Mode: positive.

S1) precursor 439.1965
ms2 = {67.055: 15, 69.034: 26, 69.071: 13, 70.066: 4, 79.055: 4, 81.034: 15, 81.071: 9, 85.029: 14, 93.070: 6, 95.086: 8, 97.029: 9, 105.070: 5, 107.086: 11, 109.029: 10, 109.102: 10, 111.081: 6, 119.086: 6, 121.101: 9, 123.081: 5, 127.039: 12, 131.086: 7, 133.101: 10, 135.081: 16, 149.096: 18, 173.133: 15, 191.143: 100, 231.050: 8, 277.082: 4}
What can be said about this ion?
Ion formula C22H31O9+; adduct and structure open. Estimated probability 0.98. CE 27.5.
Peaks: 231.050 = C9H11O7+ | 191.143 = C13H19O+ | 173.133 = C13H17+ | 149.096 = C10H13O+ | 135.081 = C9H11O+ | 133.101 = C10H13+ | 131.086 = C10H11+ | 127.039 = C6H7O3+ | 123.081 = C8H11O+ | 121.101 = C9H13+ | 119.086 = C9H11+ | 111.081 = C7H11O+ | 109.102 = C8H13+ | 109.029 = C6H5O2+ | 107.086 = C8H11+ | 105.070 = C8H9+ | 97.029 = C5H5O2+ | 95.086 = C7H11+ | 93.070 = C7H9+ | 85.029 = C4H5O2+ | 81.071 = C6H9+ | 81.034 = C5H5O+ | 79.055 = C6H7+ | 69.071 = C5H9+ | 69.034 = C4H5O+ | 67.055 = C5H7+

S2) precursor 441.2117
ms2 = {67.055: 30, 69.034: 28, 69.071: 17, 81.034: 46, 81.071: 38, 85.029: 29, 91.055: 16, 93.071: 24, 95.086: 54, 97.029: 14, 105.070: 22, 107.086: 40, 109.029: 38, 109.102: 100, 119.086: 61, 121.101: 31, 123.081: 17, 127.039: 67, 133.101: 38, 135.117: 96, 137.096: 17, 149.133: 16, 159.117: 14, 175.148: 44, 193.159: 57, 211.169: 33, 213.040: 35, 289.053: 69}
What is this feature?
Ion formula C22H33O9+; adduct and structure open. Estimated probability 0.99. CE 27.5.
Peaks: 213.040 = C9H9O6+ | 211.169 = C13H23O2+ | 193.159 = C13H21O+ | 175.148 = C13H19+ | 159.117 = C12H15+ | 149.133 = C11H17+ | 137.096 = C9H13O+ | 135.117 = C10H15+ | 133.101 = C10H13+ | 127.039 = C6H7O3+ | 123.081 = C8H11O+ | 121.101 = C9H13+ | 119.086 = C9H11+ | 109.102 = C8H13+ | 109.029 = C6H5O2+ | 107.086 = C8H11+ | 105.070 = C8H9+ | 97.029 = C5H5O2+ | 95.086 = C7H11+ | 93.071 = C7H9+ | 91.055 = C7H7+ | 85.029 = C4H5O2+ | 81.071 = C6H9+ | 81.034 = C5H5O+ | 69.071 = C5H9+ | 69.034 = C4H5O+ | 67.055 = C5H7+

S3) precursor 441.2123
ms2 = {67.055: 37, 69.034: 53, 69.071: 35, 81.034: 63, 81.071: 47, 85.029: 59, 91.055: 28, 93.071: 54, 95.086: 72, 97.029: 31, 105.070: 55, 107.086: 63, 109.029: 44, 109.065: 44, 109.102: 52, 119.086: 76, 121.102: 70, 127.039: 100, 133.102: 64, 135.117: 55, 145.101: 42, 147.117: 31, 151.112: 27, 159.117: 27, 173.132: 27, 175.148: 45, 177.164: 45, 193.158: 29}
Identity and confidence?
Tentative composition C22H33O9+. Estimated probability 0.83. CE 27.5.
Peaks: 193.158 = C13H21O+ | 177.164 = C13H21+ | 175.148 = C13H19+ | 173.132 = C13H17+ | 159.117 = C12H15+ | 151.112 = C10H15O+ | 147.117 = C11H15+ | 145.101 = C11H13+ | 135.117 = C10H15+ | 133.102 = C10H13+ | 127.039 = C6H7O3+ | 121.102 = C9H13+ | 119.086 = C9H11+ | 109.102 = C8H13+ | 109.065 = C7H9O+ | 109.029 = C6H5O2+ | 107.086 = C8H11+ | 105.070 = C8H9+ | 97.029 = C5H5O2+ | 95.086 = C7H11+ | 93.071 = C7H9+ | 91.055 = C7H7+ | 85.029 = C4H5O2+ | 81.071 = C6H9+ | 81.034 = C5H5O+ | 69.071 = C5H9+ | 69.034 = C4H5O+ | 67.055 = C5H7+

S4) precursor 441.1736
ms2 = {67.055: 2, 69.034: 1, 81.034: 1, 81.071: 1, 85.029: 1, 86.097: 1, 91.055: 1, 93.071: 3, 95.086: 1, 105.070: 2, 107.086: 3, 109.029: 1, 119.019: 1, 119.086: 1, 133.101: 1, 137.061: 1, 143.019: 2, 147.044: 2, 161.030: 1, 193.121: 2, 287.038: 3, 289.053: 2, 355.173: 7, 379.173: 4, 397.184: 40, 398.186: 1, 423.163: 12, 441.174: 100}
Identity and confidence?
Likely formula C19H30O10 ([M+Na]+, ion C19H30NaO10+). Estimated probability 0.95. CE 27.5.
Candidates for C19H30O10 [M+Na]+, with the chance of each: CC(C)C1=CC(OC2OC(COC(=O)CC(=O)O)C(O)C(O)C2O)C(C)(O)CC1 0.12 | C=CC(C)(O)CCC=C(C)COC1OC(COC(=O)CC(=O)O)C(O)C(O)C1O (in silico) 0.08 | something else 0.80
Peaks: 441.174 = precursor | 423.163 = C19H28NaO9+ (loss of H2O) | 397.184 = C18H30NaO8+ (loss of CO2) | 379.173 = C18H28NaO7+ (loss of CH2O3) | 355.173 = C16H28NaO7+ (loss of C3H2O3) | 289.053 = C9H14NaO9+ | 287.038 = C9H12NaO9+ | 193.121 = C10H18NaO2+ | 147.044 = C9H7O2+ | 143.019 = C2H7O7+ | 107.086 = C8H11+ | 93.071 = C7H9+

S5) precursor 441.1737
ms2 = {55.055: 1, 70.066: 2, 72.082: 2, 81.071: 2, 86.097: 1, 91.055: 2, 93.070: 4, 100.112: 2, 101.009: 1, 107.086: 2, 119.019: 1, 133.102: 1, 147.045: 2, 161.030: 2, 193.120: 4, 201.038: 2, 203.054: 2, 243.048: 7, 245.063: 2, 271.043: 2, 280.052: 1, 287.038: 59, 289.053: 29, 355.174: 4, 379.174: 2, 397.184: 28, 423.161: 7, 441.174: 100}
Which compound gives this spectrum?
Likely formula C19H30O10 ([M+Na]+, ion C19H30NaO10+). Estimated probability 0.97. CE 27.5.
Peaks: 441.174 = precursor | 397.184 = C18H30NaO8+ (loss of CO2) | 355.174 = C16H28NaO7+ (loss of C3H2O3) | 289.053 = C9H14NaO9+ | 287.038 = C9H12NaO9+ | 243.048 = C8H12NaO7+ | 193.120 = C10H18NaO2+ | 147.045 = C9H7O2+ | 93.070 = C7H9+ | 91.055 = C7H7+

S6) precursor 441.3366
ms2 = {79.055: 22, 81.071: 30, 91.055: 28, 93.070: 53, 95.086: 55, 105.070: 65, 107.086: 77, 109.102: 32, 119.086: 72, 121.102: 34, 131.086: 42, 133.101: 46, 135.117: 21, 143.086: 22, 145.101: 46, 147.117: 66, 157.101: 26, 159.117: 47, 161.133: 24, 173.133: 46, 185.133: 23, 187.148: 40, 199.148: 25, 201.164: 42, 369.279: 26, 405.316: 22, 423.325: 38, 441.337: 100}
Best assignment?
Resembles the [M+H-H2O]+ spectrum of enoxolone (CC1(C(=O)O)CCC2(C)CCC3(C)C(=CC(=O)C4C5(C)CCC(O)C(C)(C)C5CCC43C)C2C1, m/z 453.3363); the precursor differs by -C. 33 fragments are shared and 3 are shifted. Ion formula C29H45O3+. The link is tentative. CE 27.5.
Peaks: 441.337 = precursor | 201.164 = C15H21+ | 199.148 = C15H19+ | 187.148 = C14H19+ | 185.133 = C14H17+ | 173.133 = C13H17+ | 161.133 = C12H17+ | 159.117 = C12H15+ | 157.101 = C12H13+ | 147.117 = C11H15+ | 145.101 = C11H13+ | 143.086 = C11H11+ | 135.117 = C10H15+ | 133.101 = C10H13+ | 131.086 = C10H11+ | 121.102 = C9H13+ | 119.086 = C9H11+ | 109.102 = C8H13+ | 107.086 = C8H11+ | 105.070 = C8H9+ | 95.086 = C7H11+ | 93.070 = C7H9+ | 91.055 = C7H7+ | 81.071 = C6H9+ | 79.055 = C6H7+

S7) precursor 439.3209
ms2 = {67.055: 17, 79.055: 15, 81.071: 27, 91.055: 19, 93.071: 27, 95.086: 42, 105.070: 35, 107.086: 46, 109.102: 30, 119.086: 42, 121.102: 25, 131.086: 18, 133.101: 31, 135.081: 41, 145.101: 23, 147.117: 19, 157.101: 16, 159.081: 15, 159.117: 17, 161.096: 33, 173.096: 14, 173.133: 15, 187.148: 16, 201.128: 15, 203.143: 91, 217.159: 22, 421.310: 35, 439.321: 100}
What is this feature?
Level 3: related to the [M+H-H2O]+ ion of enoxolone, CC1(C(=O)O)CCC2(C)CCC3(C)C(=CC(=O)C4C5(C)CCC(O)C(C)(C)C5CCC43C)C2C1, with -CH2 (-14.0157 Da). (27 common, 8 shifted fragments) That gives C29H43O3+. The formula is firmer than the structure. CE 27.5.
Peaks: 439.321 = precursor | 217.159 = C15H21O+ | 203.143 = C14H19O+ | 187.148 = C14H19+ | 173.133 = C13H17+ | 161.096 = C11H13O+ | 159.117 = C12H15+ | 157.101 = C12H13+ | 147.117 = C11H15+ | 145.101 = C11H13+ | 135.081 = C9H11O+ | 133.101 = C10H13+ | 131.086 = C10H11+ | 121.102 = C9H13+ | 119.086 = C9H11+ | 109.102 = C8H13+ | 107.086 = C8H11+ | 105.070 = C8H9+ | 95.086 = C7H11+ | 93.071 = C7H9+ | 91.055 = C7H7+ | 81.071 = C6H9+ | 79.055 = C6H7+ | 67.055 = C5H7+

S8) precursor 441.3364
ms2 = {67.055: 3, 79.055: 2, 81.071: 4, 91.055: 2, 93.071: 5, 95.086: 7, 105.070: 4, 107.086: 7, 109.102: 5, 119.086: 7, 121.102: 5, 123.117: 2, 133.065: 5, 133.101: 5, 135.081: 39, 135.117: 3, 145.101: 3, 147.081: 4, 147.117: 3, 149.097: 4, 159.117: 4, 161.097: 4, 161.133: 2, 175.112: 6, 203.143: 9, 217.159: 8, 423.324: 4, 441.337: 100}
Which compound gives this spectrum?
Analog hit: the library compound | CC1(C(=O)O)CCC2(C)CCC3(C)C(=C2C1)CC(=O)C1C2(C)CCC(=O)C(C)(C)C2CCC13C | [M+H]+ | delta -27.9949 | -CO. 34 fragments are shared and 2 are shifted. So [M+H]+ of C29H44O3. The scaffold is a hypothesis. CE 27.5.
Peaks: 441.337 = precursor | 217.159 = C15H21O+ | 175.112 = C12H15O+ | 161.133 = C12H17+ | 161.097 = C11H13O+ | 159.117 = C12H15+ | 149.097 = C10H13O+ | 147.117 = C11H15+ | 145.101 = C11H13+ | 135.117 = C10H15+ | 135.081 = C9H11O+ | 133.101 = C10H13+ | 123.117 = C9H15+ | 121.102 = C9H13+ | 119.086 = C9H11+ | 109.102 = C8H13+ | 107.086 = C8H11+ | 105.070 = C8H9+ | 95.086 = C7H11+ | 93.071 = C7H9+ | 91.055 = C7H7+ | 81.071 = C6H9+ | 79.055 = C6H7+ | 67.055 = C5H7+

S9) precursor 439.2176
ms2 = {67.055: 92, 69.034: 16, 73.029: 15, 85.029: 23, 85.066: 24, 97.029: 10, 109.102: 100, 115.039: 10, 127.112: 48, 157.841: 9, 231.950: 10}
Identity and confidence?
Ion formula C19H35O11+; adduct and structure open. Class: Fatty Acyls. Estimated probability 0.96. CE 27.5.
Peaks: 127.112 = C8H15O+ | 115.039 = C5H7O3+ | 109.102 = C8H13+ | 97.029 = C5H5O2+ | 85.066 = C5H9O+ | 85.029 = C4H5O2+ | 73.029 = C3H5O2+ | 69.034 = C4H5O+ | 67.055 = C5H7+

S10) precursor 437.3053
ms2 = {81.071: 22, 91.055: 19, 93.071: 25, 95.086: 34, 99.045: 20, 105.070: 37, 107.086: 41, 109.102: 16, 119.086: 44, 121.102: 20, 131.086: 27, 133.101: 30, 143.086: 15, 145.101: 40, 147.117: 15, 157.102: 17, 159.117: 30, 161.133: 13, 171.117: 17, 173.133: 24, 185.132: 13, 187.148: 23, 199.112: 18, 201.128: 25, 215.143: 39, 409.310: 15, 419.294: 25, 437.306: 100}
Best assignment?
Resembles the [M+H-H2O]+ spectrum of enoxolone (CC1(C(=O)O)CCC2(C)CCC3(C)C(=CC(=O)C4C5(C)CCC(O)C(C)(C)C5CCC43C)C2C1, m/z 453.3363); the precursor differs by -CH4. (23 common, 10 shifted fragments) Ion formula C29H41O3+. The scaffold is a hypothesis. CE 27.5.
Peaks: 437.306 = precursor | 419.294 = C29H39O2+ (loss of H2O) | 201.128 = C14H17O+ | 187.148 = C14H19+ | 185.132 = C14H17+ | 173.133 = C13H17+ | 171.117 = C13H15+ | 161.133 = C12H17+ | 159.117 = C12H15+ | 157.102 = C12H13+ | 147.117 = C11H15+ | 145.101 = C11H13+ | 143.086 = C11H11+ | 133.101 = C10H13+ | 131.086 = C10H11+ | 121.102 = C9H13+ | 119.086 = C9H11+ | 109.102 = C8H13+ | 107.086 = C8H11+ | 105.070 = C8H9+ | 95.086 = C7H11+ | 93.071 = C7H9+ | 91.055 = C7H7+ | 81.071 = C6H9+

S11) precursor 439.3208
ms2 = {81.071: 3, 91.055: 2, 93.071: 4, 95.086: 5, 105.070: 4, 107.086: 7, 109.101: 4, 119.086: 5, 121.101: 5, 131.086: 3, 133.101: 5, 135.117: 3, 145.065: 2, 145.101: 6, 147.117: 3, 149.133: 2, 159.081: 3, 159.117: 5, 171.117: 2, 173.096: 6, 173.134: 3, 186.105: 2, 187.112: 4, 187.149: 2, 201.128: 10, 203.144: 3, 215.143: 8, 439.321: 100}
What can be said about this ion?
Ion formula C29H43O3+; adduct and structure open. Estimated probability 1.00. CE 27.5.
Peaks: 439.321 = precursor | 215.143 = C15H19O+ | 203.144 = C14H19O+ | 201.128 = C14H17O+ | 187.149 = C14H19+ | 187.112 = C13H15O+ | 186.105 = C13H14O+• | 173.134 = C13H17+ | 173.096 = C12H13O+ | 171.117 = C13H15+ | 159.117 = C12H15+ | 159.081 = C11H11O+ | 149.133 = C11H17+ | 147.117 = C11H15+ | 145.101 = C11H13+ | 145.065 = C10H9O+ | 135.117 = C10H15+ | 133.101 = C10H13+ | 131.086 = C10H11+ | 121.101 = C9H13+ | 119.086 = C9H11+ | 109.101 = C8H13+ | 107.086 = C8H11+ | 105.070 = C8H9+ | 95.086 = C7H11+ | 93.071 = C7H9+ | 91.055 = C7H7+ | 81.071 = C6H9+

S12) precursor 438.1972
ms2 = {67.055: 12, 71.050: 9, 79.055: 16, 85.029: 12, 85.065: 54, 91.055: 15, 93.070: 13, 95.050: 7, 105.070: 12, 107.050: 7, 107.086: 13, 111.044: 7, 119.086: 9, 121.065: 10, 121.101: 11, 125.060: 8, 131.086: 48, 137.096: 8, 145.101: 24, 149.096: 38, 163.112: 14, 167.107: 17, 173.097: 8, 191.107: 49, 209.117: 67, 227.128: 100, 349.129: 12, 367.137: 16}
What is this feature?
Ion formula C18H32NO11+; adduct and structure open. Estimated probability 0.99. CE 27.5.
Peaks: 349.129 = C18H21O7+ (loss of H11NO4) | 227.128 = C12H19O4+ | 209.117 = C12H17O3+ | 191.107 = C12H15O2+ | 173.097 = C12H13O+ | 167.107 = C10H15O2+ | 163.112 = C11H15O+ | 149.096 = C10H13O+ | 145.101 = C11H13+ | 137.096 = C9H13O+ | 131.086 = C10H11+ | 125.060 = C7H9O2+ | 121.101 = C9H13+ | 121.065 = C8H9O+ | 119.086 = C9H11+ | 111.044 = C6H7O2+ | 107.086 = C8H11+ | 107.050 = C7H7O+ | 105.070 = C8H9+ | 95.050 = C6H7O+ | 93.070 = C7H9+ | 91.055 = C7H7+ | 85.065 = C5H9O+ | 85.029 = C4H5O2+ | 79.055 = C6H7+ | 71.050 = C4H7O+ | 67.055 = C5H7+

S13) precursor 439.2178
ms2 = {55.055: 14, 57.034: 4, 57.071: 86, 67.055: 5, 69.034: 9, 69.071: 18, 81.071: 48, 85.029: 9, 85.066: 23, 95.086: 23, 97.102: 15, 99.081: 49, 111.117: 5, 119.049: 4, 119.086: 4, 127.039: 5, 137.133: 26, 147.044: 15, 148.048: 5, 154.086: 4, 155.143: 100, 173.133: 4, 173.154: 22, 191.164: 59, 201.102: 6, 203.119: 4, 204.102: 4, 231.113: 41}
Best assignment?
Likely formula C19H34O11 ([M+H]+, ion C19H35O11+). Estimated probability 0.96. CE 27.5.
Peaks: 191.164 = C10H23O3+ | 173.154 = C10H21O2+ | 155.143 = C10H19O+ | 147.044 = C9H7O2+ | 137.133 = C10H17+ | 127.039 = C6H7O3+ | 119.049 = C8H7O+ | 111.117 = C8H15+ | 99.081 = C6H11O+ | 97.102 = C7H13+ | 95.086 = C7H11+ | 85.066 = C5H9O+ | 85.029 = C4H5O2+ | 81.071 = C6H9+ | 69.071 = C5H9+ | 69.034 = C4H5O+ | 67.055 = C5H7+ | 57.071 = C4H9+ | 57.034 = C3H5O+ | 55.055 = C4H7+

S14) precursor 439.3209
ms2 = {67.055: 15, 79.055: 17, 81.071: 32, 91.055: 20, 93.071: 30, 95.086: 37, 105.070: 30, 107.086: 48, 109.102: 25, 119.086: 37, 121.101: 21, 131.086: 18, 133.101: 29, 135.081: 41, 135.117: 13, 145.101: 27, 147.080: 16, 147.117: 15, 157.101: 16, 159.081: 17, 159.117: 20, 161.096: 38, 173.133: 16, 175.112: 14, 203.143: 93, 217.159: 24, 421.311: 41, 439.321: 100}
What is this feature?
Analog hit: enoxolone | CC1(C(=O)O)CCC2(C)CCC3(C)C(=CC(=O)C4C5(C)CCC(O)C(C)(C)C5CCC43C)C2C1 | [M+H-H2O]+ | delta -14.0157 | -CH2. 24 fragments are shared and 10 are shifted. That gives C29H43O3+. The scaffold is a hypothesis. CE 27.5.
Peaks: 439.321 = precursor | 421.311 = C29H41O2+ (loss of H2O) | 217.159 = C15H21O+ | 203.143 = C14H19O+ | 175.112 = C12H15O+ | 173.133 = C13H17+ | 161.096 = C11H13O+ | 159.117 = C12H15+ | 157.101 = C12H13+ | 147.117 = C11H15+ | 147.080 = C10H11O+ | 145.101 = C11H13+ | 135.117 = C10H15+ | 135.081 = C9H11O+ | 133.101 = C10H13+ | 131.086 = C10H11+ | 121.101 = C9H13+ | 119.086 = C9H11+ | 109.102 = C8H13+ | 107.086 = C8H11+ | 105.070 = C8H9+ | 95.086 = C7H11+ | 93.071 = C7H9+ | 91.055 = C7H7+ | 81.071 = C6H9+ | 79.055 = C6H7+ | 67.055 = C5H7+

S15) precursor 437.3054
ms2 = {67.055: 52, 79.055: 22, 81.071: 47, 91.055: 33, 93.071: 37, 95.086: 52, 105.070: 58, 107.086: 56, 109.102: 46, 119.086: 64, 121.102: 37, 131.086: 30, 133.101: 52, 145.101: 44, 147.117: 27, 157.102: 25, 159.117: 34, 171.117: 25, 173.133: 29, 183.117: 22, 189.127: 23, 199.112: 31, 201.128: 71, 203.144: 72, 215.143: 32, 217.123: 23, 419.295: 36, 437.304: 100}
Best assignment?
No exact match. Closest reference: enoxolone, CC1(C(=O)O)CCC2(C)CCC3(C)C(=CC(=O)C4C5(C)CCC(O)C(C)(C)C5CCC43C)C2C1 ([M+H-H2O]+ 453.3363), shifted by -16.0313 (-CH4). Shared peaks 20, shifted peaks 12. Ion formula C29H41O3+. The link is tentative. CE 27.5.
Peaks: 437.304 = precursor | 419.295 = C29H39O2+ (loss of H2O) | 201.128 = C14H17O+ | 183.117 = C14H15+ | 173.133 = C13H17+ | 171.117 = C13H15+ | 159.117 = C12H15+ | 157.102 = C12H13+ | 147.117 = C11H15+ | 145.101 = C11H13+ | 133.101 = C10H13+ | 131.086 = C10H11+ | 121.102 = C9H13+ | 119.086 = C9H11+ | 109.102 = C8H13+ | 107.086 = C8H11+ | 105.070 = C8H9+ | 95.086 = C7H11+ | 93.071 = C7H9+ | 91.055 = C7H7+ | 81.071 = C6H9+ | 79.055 = C6H7+ | 67.055 = C5H7+

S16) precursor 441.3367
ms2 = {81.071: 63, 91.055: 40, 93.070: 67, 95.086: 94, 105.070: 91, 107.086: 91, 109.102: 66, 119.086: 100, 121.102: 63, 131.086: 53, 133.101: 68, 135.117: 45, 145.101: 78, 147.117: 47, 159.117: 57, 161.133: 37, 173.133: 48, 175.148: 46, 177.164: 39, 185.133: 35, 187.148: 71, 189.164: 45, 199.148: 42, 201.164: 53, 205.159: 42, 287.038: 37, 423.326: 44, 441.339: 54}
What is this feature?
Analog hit: Asiatic Acid | CC1CCC2(C(=O)O)CCC3(C)C(=CCC4C5(C)CC(O)C(O)C(C)(CO)C5CCC43C)C2C1C | [M+H-H2O]+ | delta -30.0106 | -CH2O. (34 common, 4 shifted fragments) Ion formula C29H45O3+. The link is tentative. CE 27.5.
Peaks: 441.339 = precursor | 423.326 = C29H43O2+ (loss of H2O) | 205.159 = C14H21O+ | 201.164 = C15H21+ | 199.148 = C15H19+ | 189.164 = C14H21+ | 187.148 = C14H19+ | 177.164 = C13H21+ | 175.148 = C13H19+ | 173.133 = C13H17+ | 161.133 = C12H17+ | 159.117 = C12H15+ | 147.117 = C11H15+ | 145.101 = C11H13+ | 135.117 = C10H15+ | 133.101 = C10H13+ | 131.086 = C10H11+ | 121.102 = C9H13+ | 119.086 = C9H11+ | 109.102 = C8H13+ | 107.086 = C8H11+ | 105.070 = C8H9+ | 95.086 = C7H11+ | 93.070 = C7H9+ | 91.055 = C7H7+ | 81.071 = C6H9+

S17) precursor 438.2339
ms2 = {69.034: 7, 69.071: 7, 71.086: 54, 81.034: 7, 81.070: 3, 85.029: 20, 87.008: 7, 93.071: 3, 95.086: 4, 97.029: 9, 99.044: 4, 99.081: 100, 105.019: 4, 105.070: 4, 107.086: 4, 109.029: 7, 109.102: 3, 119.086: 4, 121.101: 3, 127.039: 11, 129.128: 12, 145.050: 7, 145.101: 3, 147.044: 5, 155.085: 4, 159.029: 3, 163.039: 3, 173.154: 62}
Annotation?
Likely formula C19H32O10 ([M+NH4]+, ion C19H36NO10+). Estimated probability 0.96. CE 27.5.
Peaks: 173.154 = C10H21O2+ | 155.085 = C12H11+ | 147.044 = C9H7O2+ | 145.050 = C6H9O4+ | 129.128 = C8H17O+ | 127.039 = C6H7O3+ | 119.086 = C9H11+ | 109.029 = C6H5O2+ | 107.086 = C8H11+ | 105.019 = C3H5O4+ | 99.081 = C6H11O+ | 99.044 = C5H7O2+ | 97.029 = C5H5O2+ | 87.008 = C3H3O3+ | 85.029 = C4H5O2+ | 81.034 = C5H5O+ | 71.086 = C5H11+ | 69.071 = C5H9+ | 69.034 = C4H5O+

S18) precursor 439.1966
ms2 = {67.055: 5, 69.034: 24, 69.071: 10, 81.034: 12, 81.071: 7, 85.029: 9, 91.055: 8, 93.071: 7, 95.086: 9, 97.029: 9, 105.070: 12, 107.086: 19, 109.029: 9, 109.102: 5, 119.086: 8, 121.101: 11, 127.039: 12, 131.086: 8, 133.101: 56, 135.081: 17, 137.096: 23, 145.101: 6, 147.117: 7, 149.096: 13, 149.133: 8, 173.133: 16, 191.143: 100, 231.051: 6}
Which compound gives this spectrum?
Ion formula C22H31O9+; adduct and structure open. Estimated probability 0.94. CE 27.5.
Peaks: 231.051 = C9H11O7+ | 191.143 = C13H19O+ | 173.133 = C13H17+ | 149.133 = C11H17+ | 149.096 = C10H13O+ | 147.117 = C11H15+ | 145.101 = C11H13+ | 137.096 = C9H13O+ | 135.081 = C9H11O+ | 133.101 = C10H13+ | 131.086 = C10H11+ | 127.039 = C6H7O3+ | 121.101 = C9H13+ | 119.086 = C9H11+ | 109.102 = C8H13+ | 109.029 = C6H5O2+ | 107.086 = C8H11+ | 105.070 = C8H9+ | 97.029 = C5H5O2+ | 95.086 = C7H11+ | 93.071 = C7H9+ | 91.055 = C7H7+ | 85.029 = C4H5O2+ | 81.071 = C6H9+ | 81.034 = C5H5O+ | 69.071 = C5H9+ | 69.034 = C4H5O+ | 67.055 = C5H7+

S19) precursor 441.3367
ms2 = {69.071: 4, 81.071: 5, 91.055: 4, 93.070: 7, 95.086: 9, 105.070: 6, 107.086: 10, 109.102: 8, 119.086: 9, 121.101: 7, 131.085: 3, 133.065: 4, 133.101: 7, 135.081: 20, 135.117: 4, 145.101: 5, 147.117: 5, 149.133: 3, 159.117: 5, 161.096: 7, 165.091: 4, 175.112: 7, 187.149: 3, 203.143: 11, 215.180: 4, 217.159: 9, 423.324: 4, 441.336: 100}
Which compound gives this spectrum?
Likely formula C29H44O3 ([M+H]+, ion C29H45O3+). Class: Prenol lipids. Estimated probability 0.96. CE 27.5.
Peaks: 441.336 = precursor | 217.159 = C15H21O+ | 215.180 = C16H23+ | 203.143 = C14H19O+ | 187.149 = C14H19+ | 175.112 = C12H15O+ | 165.091 = C10H13O2+ | 161.096 = C11H13O+ | 159.117 = C12H15+ | 149.133 = C11H17+ | 147.117 = C11H15+ | 145.101 = C11H13+ | 135.117 = C10H15+ | 135.081 = C9H11O+ | 133.101 = C10H13+ | 133.065 = C9H9O+ | 131.085 = C10H11+ | 121.101 = C9H13+ | 119.086 = C9H11+ | 109.102 = C8H13+ | 107.086 = C8H11+ | 105.070 = C8H9+ | 95.086 = C7H11+ | 93.070 = C7H9+ | 91.055 = C7H7+ | 81.071 = C6H9+ | 69.071 = C5H9+

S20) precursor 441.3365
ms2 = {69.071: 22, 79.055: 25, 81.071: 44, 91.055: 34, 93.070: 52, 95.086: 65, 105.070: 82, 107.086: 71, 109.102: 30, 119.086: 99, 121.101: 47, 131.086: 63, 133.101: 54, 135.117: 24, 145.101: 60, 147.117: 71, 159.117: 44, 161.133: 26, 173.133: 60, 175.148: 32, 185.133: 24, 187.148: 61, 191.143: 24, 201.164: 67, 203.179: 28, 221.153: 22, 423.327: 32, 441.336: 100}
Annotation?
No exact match. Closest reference: Asiatic Acid, CC1CCC2(C(=O)O)CCC3(C)C(=CCC4C5(C)CC(O)C(O)C(C)(CO)C5CCC43C)C2C1C ([M+H-H2O]+ 471.3469), shifted by -30.0106 (-CH2O). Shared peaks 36, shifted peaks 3. That gives C29H45O3+. The link is tentative. CE 27.5.
Peaks: 441.336 = precursor | 423.327 = C29H43O2+ (loss of H2O) | 203.179 = C15H23+ | 201.164 = C15H21+ | 191.143 = C13H19O+ | 187.148 = C14H19+ | 175.148 = C13H19+ | 173.133 = C13H17+ | 161.133 = C12H17+ | 159.117 = C12H15+ | 147.117 = C11H15+ | 145.101 = C11H13+ | 135.117 = C10H15+ | 133.101 = C10H13+ | 131.086 = C10H11+ | 121.101 = C9H13+ | 119.086 = C9H11+ | 109.102 = C8H13+ | 107.086 = C8H11+ | 105.070 = C8H9+ | 95.086 = C7H11+ | 93.070 = C7H9+ | 91.055 = C7H7+ | 81.071 = C6H9+ | 79.055 = C6H7+ | 69.071 = C5H9+

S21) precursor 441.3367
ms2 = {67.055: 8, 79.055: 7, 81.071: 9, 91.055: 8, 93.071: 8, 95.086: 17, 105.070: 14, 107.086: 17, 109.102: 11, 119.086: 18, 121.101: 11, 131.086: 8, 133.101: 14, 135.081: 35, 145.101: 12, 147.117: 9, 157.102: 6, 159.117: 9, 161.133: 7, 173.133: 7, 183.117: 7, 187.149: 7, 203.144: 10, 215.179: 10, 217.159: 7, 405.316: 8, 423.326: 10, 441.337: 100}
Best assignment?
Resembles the [M+H-H2O]+ spectrum of enoxolone (CC1(C(=O)O)CCC2(C)CCC3(C)C(=CC(=O)C4C5(C)CCC(O)C(C)(C)C5CCC43C)C2C1, m/z 453.3363); the precursor differs by -C. (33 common, 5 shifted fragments) That gives C29H45O3+. The link is tentative. CE 27.5.
Peaks: 441.337 = precursor | 423.326 = C29H43O2+ (loss of H2O) | 217.159 = C15H21O+ | 187.149 = C14H19+ | 183.117 = C14H15+ | 173.133 = C13H17+ | 161.133 = C12H17+ | 159.117 = C12H15+ | 157.102 = C12H13+ | 147.117 = C11H15+ | 145.101 = C11H13+ | 135.081 = C9H11O+ | 133.101 = C10H13+ | 131.086 = C10H11+ | 121.101 = C9H13+ | 119.086 = C9H11+ | 109.102 = C8H13+ | 107.086 = C8H11+ | 105.070 = C8H9+ | 95.086 = C7H11+ | 93.071 = C7H9+ | 91.055 = C7H7+ | 81.071 = C6H9+ | 79.055 = C6H7+ | 67.055 = C5H7+

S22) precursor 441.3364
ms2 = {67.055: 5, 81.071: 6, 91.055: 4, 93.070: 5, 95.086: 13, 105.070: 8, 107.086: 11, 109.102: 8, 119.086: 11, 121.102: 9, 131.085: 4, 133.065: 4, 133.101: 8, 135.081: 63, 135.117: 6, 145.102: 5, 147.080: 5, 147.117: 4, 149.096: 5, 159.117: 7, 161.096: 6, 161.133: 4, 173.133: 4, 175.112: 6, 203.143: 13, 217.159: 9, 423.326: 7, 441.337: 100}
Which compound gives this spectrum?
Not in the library, but it fragments like a known compound (CC1(C(=O)O)CCC2(C)CCC3(C)C(=C2C1)CC(=O)C1C2(C)CCC(=O)C(C)(C)C2CCC13C) offset by -27.9949 = -CO. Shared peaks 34, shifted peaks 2. That gives C29H44O3 ([M+H]+). Treat the relationship as a lead only. CE 27.5.
Peaks: 441.337 = precursor | 423.326 = C29H43O2+ (loss of H2O) | 217.159 = C15H21O+ | 175.112 = C12H15O+ | 173.133 = C13H17+ | 161.133 = C12H17+ | 161.096 = C11H13O+ | 159.117 = C12H15+ | 149.096 = C10H13O+ | 147.117 = C11H15+ | 145.102 = C11H13+ | 135.117 = C10H15+ | 135.081 = C9H11O+ | 133.101 = C10H13+ | 131.085 = C10H11+ | 121.102 = C9H13+ | 119.086 = C9H11+ | 109.102 = C8H13+ | 107.086 = C8H11+ | 105.070 = C8H9+ | 95.086 = C7H11+ | 93.070 = C7H9+ | 91.055 = C7H7+ | 81.071 = C6H9+ | 67.055 = C5H7+

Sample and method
Species named by the depositors: Perilla frutescens
Acquired on: Q Exactive
Dataset: Reference metabolome of Perilla frutescens, several tissues, redundant spectra removed
